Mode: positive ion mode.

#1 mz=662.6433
m/z 95.0856: 32 C7H11+ | 97.1014: 27 C7H13+ | 109.1011: 36 C8H13+ | 111.1168: 15 C8H15+ | 123.1172: 15 C9H15+ | 134.9919: 11 | 137.1316: 12 C10H17+ | 164.0274: 9 | 199.2135: 9 | 253.1662: 11 | 258.1194: 11 | 264.2686: 100 C18H34N+ | 266.2852: 11 C18H36N+ | 282.2773: 18 | 282.9333: 10 | 340.3542: 17 | 445.9744: 14 | 502.7747: 10 | 514.5458: 11 | 522.9767: 9 | 644.6705: 30.
ID: Lipid: Cer 18:1;O2/25:1 (C43H83NO3, [M+H]+). Double-bond positions are not determined. tR 65.1 min.

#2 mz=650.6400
m/z 95.0856: 4 C7H11+ | 97.1013: 2 | 109.1012: 3 C8H13+ | 111.1168: 2 | 123.1168: 2 | 252.2684: 7 C17H34N+ | 253.2717: 4 | 264.2686: 35 C18H34N+ | 265.2697: 15 | 266.2858: 7 | 282.2792: 30 C18H36NO+ | 283.2822: 3 | 284.2948: 19 C18H38NO+ | 300.2896: 40 C18H38NO2+ | 302.3051: 6 C18H40NO2+ | 366.3730: 1 | 368.3888: 12 C24H50NO+ | 614.6234: 6 C42H80NO+ | 632.6331: 63 C42H82NO2+ | 650.6400: 100 C42H84NO3+ precursor.
ID: Cer 18:1;O2/24:0, C42H83NO3, [M+H]+; ceramide by its class-specific fragments. Double-bond positions are not determined. tR 65.2 min.

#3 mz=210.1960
m/z 96.0809: 6 C6H10N+ | 98.0965: 22 C6H12N+ | 113.1073: 12 C6H13N2+ | 138.1277: 38 C9H16N+ | 148.1120: 4 | 149.1199: 3 | 150.0909: 5 | 150.1273: 3 | 153.1385: 100 C9H17N2+ | 164.1067: 3 | 168.1376: 3 | 192.1388: 2 | 193.1698: 7 C12H21N2+ | 210.1953: 11 C12H24N3+ precursor.
ID: Ion C12H24N3+, likely [M+H]+ of C12H23N3; structure open. tR 65.3 min.

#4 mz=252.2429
m/z 96.0809: 4 C6H10N+ | 98.0965: 6 C6H12N+ | 99.0918: 2 | 100.1121: 2 | 138.1277: 6 C9H16N+ | 140.1434: 100 C9H18N+ | 153.1385: 42 C9H17N2+ | 155.1541: 3 | 180.1744: 7 C12H22N+ | 195.1853: 17 C12H23N2+ | 252.2462: 3 C15H30N3+ precursor.
ID: Ion C15H30N3+, likely [M+H]+ of C15H29N3; structure open. tR 65.3 min.

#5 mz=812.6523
m/z 95.0856: 4 C7H11+ | 97.1013: 4 | 109.1013: 3 | 111.1170: 2 | 120.9660: 3 | 184.0732: 63 C5H15NO4P+ | 207.9978: 19 | 292.3003: 8 C20H38N+ | 339.2896: 3 | 349.3466: 6 C24H45O+ | 390.2766: 19 C20H41NO4P+ | 395.3522: 3 | 421.3669: 4 | 423.3834: 100 C27H51O3+ | 449.4000: 3 | 605.5487: 5 C39H73O4+ | 627.5305: 2.
ID: The ion is C47H91NO7P+. Likely class: Glycerophospholipids. tR 65.4 min.

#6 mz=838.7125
m/z 107.9595: 2 | 120.9660: 10 | 121.1026: 2 | 146.9816: 20 | 164.0079: 11 | 184.0730: 70 | 207.9977: 43 | 252.2683: 12 C17H34N+ | 264.2681: 64 C18H34N+ | 282.2804: 4 C18H36NO+ | 292.2997: 4 C20H38N+ | 353.8514: 2 | 378.7668: 2 | 390.2731: 4 | 449.3981: 20 C29H53O3+ | 521.2582: 6 | 631.5682: 10 C41H75O4+ | 653.5440: 5 | 654.6125: 15 | 655.6190: 100 | 658.6483: 6 C44H84NO2+ | 660.6624: 3 | 675.6290: 9 C44H83O4+ | 697.6041: 7 | 761.5015: 7 | 773.5391: 22 | 779.6114: 50.
ID: [M+H]+ of HexCer 18:1;O2/26:1, C50H95NO8 (rule-based lipid annotation). Double-bond positions are not determined. tR 65.4 min.

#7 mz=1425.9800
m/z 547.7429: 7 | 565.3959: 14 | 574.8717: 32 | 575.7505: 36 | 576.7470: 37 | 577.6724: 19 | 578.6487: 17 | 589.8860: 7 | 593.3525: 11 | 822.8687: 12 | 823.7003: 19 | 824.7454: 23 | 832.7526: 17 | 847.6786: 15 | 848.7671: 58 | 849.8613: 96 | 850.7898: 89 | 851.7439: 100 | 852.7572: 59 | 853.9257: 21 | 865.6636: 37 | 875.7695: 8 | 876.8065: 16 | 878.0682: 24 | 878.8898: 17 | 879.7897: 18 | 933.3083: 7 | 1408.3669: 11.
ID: Unknown. tR 65.5 min.

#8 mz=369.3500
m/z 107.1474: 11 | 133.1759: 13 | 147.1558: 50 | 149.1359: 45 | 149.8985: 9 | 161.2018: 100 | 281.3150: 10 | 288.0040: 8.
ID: Not annotated. tR 65.6 min.

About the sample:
Source: Homo sapiens
Mass spectrometer: LTQ Orbitrap Velos
Study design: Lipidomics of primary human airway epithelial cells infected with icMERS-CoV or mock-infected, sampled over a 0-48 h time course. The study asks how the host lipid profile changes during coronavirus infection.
Treatment: icMERS-CoV infection
Time: 0 h
Method: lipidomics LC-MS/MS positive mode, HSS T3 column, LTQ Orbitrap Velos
Material: primary human airway epithelial cells
Data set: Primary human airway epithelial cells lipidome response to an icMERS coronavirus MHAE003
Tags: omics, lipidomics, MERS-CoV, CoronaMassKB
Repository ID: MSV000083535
